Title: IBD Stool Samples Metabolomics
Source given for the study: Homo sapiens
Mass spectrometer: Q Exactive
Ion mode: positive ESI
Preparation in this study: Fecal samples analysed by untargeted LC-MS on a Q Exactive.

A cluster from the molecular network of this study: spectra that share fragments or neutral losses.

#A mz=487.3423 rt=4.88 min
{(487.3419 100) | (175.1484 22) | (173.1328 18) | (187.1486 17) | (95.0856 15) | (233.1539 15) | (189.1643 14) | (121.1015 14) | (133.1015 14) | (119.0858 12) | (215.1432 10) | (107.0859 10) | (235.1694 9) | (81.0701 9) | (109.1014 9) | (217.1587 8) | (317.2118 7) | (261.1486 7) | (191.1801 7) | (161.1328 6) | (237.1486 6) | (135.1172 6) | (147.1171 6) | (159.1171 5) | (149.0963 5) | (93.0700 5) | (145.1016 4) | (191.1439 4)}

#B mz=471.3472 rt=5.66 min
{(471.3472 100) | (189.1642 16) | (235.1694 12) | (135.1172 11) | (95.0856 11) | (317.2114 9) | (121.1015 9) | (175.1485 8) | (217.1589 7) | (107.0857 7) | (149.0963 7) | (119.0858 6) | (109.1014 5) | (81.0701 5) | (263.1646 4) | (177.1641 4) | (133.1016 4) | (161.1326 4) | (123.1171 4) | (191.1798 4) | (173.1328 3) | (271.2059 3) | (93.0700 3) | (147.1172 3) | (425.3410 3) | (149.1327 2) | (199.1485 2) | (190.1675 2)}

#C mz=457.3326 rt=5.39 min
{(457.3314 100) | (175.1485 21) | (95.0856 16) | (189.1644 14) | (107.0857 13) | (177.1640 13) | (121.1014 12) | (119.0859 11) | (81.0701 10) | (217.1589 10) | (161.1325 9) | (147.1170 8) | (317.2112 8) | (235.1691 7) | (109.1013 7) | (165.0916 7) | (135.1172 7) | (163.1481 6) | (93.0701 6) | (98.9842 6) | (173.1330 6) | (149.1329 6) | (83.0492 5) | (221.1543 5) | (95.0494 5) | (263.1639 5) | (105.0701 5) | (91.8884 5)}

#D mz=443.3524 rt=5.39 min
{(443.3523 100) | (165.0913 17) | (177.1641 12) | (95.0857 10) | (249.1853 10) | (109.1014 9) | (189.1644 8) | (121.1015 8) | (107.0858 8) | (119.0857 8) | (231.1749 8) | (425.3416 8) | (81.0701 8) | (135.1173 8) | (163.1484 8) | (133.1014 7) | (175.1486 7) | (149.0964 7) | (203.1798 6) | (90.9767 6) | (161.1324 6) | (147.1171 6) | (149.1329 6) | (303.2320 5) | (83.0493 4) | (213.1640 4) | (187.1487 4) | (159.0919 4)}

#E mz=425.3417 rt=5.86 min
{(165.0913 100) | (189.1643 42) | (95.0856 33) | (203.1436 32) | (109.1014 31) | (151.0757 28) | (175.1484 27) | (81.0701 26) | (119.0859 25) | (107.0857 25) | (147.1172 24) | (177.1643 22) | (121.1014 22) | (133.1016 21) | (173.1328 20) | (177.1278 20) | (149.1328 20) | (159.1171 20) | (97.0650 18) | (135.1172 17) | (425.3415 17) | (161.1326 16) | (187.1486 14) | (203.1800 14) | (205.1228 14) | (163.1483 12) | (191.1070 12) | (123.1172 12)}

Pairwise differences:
A = B +O (15.9951)
B = C +CH2 (14.0146)
C = D +O -H2 (13.9803)
D = E +H2O (18.0107)

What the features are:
B: Fragments: 235.1694 C15H23O2+, 189.1642 C14H21+. Level 2: enoxolone | C30H46O4 | [M+H]+ | CC1(C(=O)O)CCC2(C)CCC3(C)C(=CC(=O)C4C5(C)CCC(O)C(C)(C)C5CCC43C)C2C1 Alternative with the same formula: CC1(C(=O)O)CCC2(C)CCC3(C)C(=C2C1)CC(=O)C1C2(C)CCC(O)C(C)(C)C2CCC13C. (Lipids and lipid-like molecules > Prenol lipids)
A: Fragment formulas: 175.1484 C13H19+, 173.1328 C13H17+. Level 3: related to the [M+H]+ ion of Enoxolone, CC1(C(=O)O)CCC2(C)CCC3(C)C(=C2C1)CC(=O)C1C2(C)CCC(O)C(C)(C)C2CCC13C, with +O (+15.9949 Da). Likely C30H46O5, observed as [M+H]+. Treat the relationship as a lead only.
C: Ion C29H45O4+, likely [M+H]+ of C29H44O4; structure open.
D: Main product ions: 249.1853 C16H25O2+, 189.1644 C14H21+, 177.1641 C13H21+, 121.1015 C9H13+, 109.1014 C8H13+, 95.0857 C7H11+. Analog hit: Soyaspongenol C | CC1(C)C=CC2(C)CCC3(C)C(=CCC4C5(C)CCC(O)C(C)(CO)C5CCC43C)C2C1 | [M+H]+ | delta +1.9793 | +O -CH2. Ion C29H47O3+, neutral C29H46O3. Treat the relationship as a lead only.
E: Ion C29H45O2+, likely [M+H]+ of C29H44O2; structure open. Likely class: Prenol lipids.
